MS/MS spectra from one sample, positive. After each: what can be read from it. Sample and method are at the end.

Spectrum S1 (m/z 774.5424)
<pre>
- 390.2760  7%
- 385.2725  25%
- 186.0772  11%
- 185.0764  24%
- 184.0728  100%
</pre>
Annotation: Composition C45H77NO7P+; not identified further. Likely class: Glycerophospholipids.
Annotated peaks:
  390.2760 C20H41NO4P+
  385.2725 C25H37O3+
  184.0728 C5H15NO4P+

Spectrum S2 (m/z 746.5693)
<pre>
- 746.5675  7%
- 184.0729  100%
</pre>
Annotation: Lipid PC 33:1 (C41H80NO8P, [M+H]+); chains and positions are not fixed.
Annotated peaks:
  746.5675 precursor
  184.0729 C5H15NO4P+

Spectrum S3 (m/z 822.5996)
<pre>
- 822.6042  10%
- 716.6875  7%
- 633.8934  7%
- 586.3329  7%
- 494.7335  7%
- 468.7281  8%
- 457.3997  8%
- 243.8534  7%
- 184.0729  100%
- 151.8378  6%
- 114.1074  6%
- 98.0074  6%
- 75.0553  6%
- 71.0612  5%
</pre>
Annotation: Composition C47H85NO8P+; not identified further. Likely class: Glycerophospholipids.
Annotated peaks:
  822.6042 precursor
  184.0729 C5H15NO4P+

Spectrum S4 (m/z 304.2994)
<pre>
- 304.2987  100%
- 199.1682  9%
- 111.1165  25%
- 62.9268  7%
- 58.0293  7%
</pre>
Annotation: Composition C21H38N+; not identified further.
Annotated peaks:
  304.2987 precursor
  111.1165 C8H15+ (loss of C13H23N)

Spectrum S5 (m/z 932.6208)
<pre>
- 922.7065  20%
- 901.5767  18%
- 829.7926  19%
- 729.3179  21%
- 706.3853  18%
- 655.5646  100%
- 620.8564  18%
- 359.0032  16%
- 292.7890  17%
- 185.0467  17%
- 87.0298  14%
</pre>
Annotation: PI 40:4, C49H87O13P, [M+NH4]+; phosphatidylinositol by its class-specific fragments.
Annotated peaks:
  901.5767 C48H86O13P+ (loss of CH5N)
  655.5646 C43H75O4+
  185.0467 C11H7NO2+•

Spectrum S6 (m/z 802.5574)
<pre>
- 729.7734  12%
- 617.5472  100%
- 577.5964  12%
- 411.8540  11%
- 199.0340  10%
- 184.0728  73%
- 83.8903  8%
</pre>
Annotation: Fragments are those of a phosphatidylserine. Mass fits PS 37:2, C43H80NO10P, as [M+H]+.
Annotated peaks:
  617.5472 C40H73O4+ (loss of C3H8NO6P)

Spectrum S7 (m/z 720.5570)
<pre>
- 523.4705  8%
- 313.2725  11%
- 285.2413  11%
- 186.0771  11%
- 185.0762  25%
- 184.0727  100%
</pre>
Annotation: Level 3: PC 31:0 | C39H78NO8P | [M+H]+.
Annotated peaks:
  523.4705 C33H63O4+ (loss of C6H16NO4P)
  313.2725 C19H37O3+
  285.2413 C17H33O3+
  184.0727 C5H15NO4P+

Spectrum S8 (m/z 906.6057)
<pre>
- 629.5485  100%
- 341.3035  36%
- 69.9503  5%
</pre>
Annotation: phosphatidylinositol; PI 38:3; C47H85O13P; [M+NH4]+.
Annotated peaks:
  629.5485 C41H73O4+
  341.3035 C21H41O3+

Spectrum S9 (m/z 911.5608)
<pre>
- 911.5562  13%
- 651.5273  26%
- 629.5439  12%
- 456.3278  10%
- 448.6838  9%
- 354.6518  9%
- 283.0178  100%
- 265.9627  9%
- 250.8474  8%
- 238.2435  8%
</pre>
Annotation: Lipid PI 38:3 (C47H85O13P, [M+Na]+); chains and positions are not fixed.
Annotated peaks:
  911.5562 precursor
  629.5439 C39H74NaO4+
  283.0178 C6H13NaO9P+

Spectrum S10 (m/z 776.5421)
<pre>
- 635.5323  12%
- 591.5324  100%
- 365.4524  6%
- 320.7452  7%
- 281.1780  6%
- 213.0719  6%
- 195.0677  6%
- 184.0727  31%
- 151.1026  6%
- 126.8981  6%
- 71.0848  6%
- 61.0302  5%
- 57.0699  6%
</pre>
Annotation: Level 3: PS 35:1 | C41H78NO10P | [M+H]+.
Annotated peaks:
  591.5324 C38H71O4+ (loss of C3H8NO6P)
  71.0848 C5H11+
  57.0699 C4H9+

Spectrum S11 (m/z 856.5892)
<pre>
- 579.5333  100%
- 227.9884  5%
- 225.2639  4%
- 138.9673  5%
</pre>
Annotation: Level 3: PI 34:0 | C43H83O13P | [M+NH4]+.
Annotated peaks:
  579.5333 C37H71O4+

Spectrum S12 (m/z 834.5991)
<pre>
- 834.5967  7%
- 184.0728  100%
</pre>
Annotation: Ion C48H85NO8P+, likely [M+H]+ of C48H84NO8P; structure open. Likely class: Glycerophospholipids.
Annotated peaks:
  834.5967 precursor
  184.0728 C5H15NO4P+

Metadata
Organism: Homo sapiens
Acquired on: Thermo Q Exactive Orbitrap
Preparation in this study: Monophasic extraction of cell plates with butanol-methanol 1:1; reversed-phase Acquity CSH C18 (100 x 2.1 mm, 1.7 um) on Q Exactive Orbitrap, positive mode.
Sample: strain: CWR22res; material: prostate cancer cells; genotype: THEM6 overexpression; extract: butanol-methanol 1:1; chromatography: Reversed phase; Acquity CSH C18 (100 x 2.1mm, 1.7um)
Title: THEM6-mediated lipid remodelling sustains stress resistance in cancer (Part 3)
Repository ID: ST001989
